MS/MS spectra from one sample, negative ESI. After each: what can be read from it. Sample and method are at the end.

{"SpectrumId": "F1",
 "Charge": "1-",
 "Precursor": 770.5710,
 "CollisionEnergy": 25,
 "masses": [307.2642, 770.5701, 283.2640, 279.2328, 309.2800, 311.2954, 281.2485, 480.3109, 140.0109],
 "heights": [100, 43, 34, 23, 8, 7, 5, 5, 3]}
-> Level 3: PE 18:0_20:2 | C43H82NO8P | [M-H]-. RT = 11.4 min

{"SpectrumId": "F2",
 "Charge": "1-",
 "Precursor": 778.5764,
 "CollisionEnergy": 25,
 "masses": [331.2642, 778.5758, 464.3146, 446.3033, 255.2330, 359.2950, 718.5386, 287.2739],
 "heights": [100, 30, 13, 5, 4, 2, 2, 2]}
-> Lipid PE O-40:5 (C45H82NO7P, [M-H]-); chains and positions are not fixed. RT = 11.4 min

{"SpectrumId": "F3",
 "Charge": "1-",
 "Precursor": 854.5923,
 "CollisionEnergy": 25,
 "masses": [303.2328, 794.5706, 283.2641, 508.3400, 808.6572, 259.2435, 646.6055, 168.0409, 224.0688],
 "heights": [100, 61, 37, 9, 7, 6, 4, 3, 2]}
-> [M+HCOO]- of PC 18:0_20:4, C46H84NO8P (rule-based lipid annotation). RT = 11.4 min

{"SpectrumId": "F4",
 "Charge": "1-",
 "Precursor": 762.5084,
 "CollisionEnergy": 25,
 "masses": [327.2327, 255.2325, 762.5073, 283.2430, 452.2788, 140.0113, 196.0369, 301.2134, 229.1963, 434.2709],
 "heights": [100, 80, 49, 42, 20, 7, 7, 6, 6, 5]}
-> Lipid: PE 16:0_22:6 (C43H74NO8P, [M-H]-). RT = 11.4 min

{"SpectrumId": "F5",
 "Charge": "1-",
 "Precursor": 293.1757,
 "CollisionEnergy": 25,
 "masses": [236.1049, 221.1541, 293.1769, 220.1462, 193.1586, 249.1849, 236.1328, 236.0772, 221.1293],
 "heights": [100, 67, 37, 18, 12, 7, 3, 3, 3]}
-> The ion is C17H25O4-. RT = 11.4 min

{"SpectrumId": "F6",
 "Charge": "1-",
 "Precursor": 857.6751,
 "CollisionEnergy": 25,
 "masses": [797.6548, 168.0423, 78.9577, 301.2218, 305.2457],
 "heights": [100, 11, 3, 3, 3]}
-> Level 3: SM 42:2;O2 | C47H93N2O6P | [M+HCOO]-. RT = 11.5 min

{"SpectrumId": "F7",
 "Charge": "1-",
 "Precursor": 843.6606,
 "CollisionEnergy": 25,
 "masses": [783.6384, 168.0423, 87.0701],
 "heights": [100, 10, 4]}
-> SM 41:2;O2, C46H91N2O6P, [M+HCOO]-; sphingomyelin by its class-specific fragments. RT = 11.5 min

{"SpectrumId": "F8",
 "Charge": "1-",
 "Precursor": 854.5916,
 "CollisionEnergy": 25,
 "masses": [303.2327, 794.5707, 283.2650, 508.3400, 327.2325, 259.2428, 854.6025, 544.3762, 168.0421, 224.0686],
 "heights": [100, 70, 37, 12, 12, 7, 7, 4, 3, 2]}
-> [M+HCOO]- of PC 18:0_20:4, C46H84NO8P (rule-based lipid annotation). RT = 11.5 min

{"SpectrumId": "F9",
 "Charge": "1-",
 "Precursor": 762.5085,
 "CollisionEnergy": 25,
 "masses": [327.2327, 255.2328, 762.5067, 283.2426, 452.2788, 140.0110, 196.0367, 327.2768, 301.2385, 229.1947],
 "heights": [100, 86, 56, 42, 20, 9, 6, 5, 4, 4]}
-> Fragments are those of a phosphatidylethanolamine. Mass fits PE 16:0_22:6, C43H74NO8P, as [M-H]-. RT = 11.5 min

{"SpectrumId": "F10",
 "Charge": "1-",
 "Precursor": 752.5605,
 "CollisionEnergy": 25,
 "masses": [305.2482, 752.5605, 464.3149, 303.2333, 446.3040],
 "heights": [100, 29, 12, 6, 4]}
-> C43H79NO7P-; most likely C43H80NO7P as [M-H]-. No structure assigned. Likely class: Glycerophospholipids. RT = 11.5 min

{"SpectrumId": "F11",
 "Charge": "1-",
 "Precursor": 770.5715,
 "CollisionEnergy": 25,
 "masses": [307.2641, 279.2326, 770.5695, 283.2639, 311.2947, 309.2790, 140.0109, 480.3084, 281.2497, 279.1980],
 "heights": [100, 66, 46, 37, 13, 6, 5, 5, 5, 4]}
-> Fragments are those of a phosphatidylethanolamine. Mass fits PE 38:2, C43H82NO8P, as [M-H]-. RT = 11.5 min

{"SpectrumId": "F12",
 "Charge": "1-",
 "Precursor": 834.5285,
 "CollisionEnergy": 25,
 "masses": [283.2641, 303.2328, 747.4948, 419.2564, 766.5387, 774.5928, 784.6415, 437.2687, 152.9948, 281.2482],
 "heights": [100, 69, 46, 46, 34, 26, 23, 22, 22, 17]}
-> PS 40:6, C46H78NO10P, [M-H]-; phosphatidylserine by its class-specific fragments. RT = 11.5 min

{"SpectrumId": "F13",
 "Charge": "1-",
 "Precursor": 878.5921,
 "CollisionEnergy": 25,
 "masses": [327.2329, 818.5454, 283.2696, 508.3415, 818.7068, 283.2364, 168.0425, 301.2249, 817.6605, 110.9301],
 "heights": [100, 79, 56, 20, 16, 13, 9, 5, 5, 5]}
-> C49H85NO10P-; most likely C48H84NO8P as [M+HCOO]-. No structure assigned. Likely class: Glycerophospholipids. RT = 11.5 min

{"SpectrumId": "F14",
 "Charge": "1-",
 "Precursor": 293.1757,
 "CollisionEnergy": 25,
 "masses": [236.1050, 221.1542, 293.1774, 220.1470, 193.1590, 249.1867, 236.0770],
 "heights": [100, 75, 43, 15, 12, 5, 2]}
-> The ion is C17H25O4-. RT = 11.6 min

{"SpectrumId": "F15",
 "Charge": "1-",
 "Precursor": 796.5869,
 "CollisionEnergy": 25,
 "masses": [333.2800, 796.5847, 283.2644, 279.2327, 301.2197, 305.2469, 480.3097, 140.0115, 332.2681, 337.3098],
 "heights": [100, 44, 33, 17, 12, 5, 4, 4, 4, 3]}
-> phosphatidylethanolamine; PE 18:0_22:3; C45H84NO8P; [M-H]-. RT = 11.6 min

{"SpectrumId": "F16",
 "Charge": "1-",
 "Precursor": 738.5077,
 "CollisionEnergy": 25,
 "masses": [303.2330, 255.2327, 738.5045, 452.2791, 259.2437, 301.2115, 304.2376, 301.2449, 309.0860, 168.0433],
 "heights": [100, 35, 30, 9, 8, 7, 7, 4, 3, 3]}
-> C41H73NO8P-; most likely C41H74NO8P as [M-H]-. No structure assigned. Likely class: Glycerophospholipids. RT = 11.6 min

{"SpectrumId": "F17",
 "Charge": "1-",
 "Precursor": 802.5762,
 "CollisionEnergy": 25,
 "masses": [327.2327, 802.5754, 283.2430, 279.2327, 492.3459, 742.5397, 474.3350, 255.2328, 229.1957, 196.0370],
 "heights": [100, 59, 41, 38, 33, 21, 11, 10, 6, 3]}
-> The ion is C47H81NO7P-. Likely class: Glycerophospholipids. RT = 11.6 min

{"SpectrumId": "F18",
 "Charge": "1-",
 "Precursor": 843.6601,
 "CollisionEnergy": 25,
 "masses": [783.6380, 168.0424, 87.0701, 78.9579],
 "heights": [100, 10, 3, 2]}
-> [M+HCOO]- of SM 41:2;O2, C46H91N2O6P (rule-based lipid annotation). RT = 11.6 min

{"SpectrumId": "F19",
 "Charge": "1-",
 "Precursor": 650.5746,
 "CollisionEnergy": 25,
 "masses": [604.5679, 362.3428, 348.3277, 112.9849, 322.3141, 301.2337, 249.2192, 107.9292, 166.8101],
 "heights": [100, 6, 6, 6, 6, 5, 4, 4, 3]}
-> The ion is C40H76NO5-. Likely class: Sphingolipids. RT = 11.6 min

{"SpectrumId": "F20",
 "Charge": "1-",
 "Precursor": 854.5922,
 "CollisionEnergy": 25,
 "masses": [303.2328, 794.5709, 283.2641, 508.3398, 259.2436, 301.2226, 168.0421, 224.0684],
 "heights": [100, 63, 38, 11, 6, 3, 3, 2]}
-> Level 3: PC 18:0_20:4 | C46H84NO8P | [M+HCOO]-. RT = 11.6 min

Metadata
Organism: Mus musculus
Mass spectrometer: Thermo Q Exactive Plus Orbitrap
Sample: time: 3 h NAC; material: liver; genotype: wild type; treatment: 24 h fasting then N-acetylcysteine; method: negative mode, reversed phase C18; chromatography: Reversed phase; ACQUITY UPLC CSH C18 (100 x 2.1mm,1.7um)
Dataset: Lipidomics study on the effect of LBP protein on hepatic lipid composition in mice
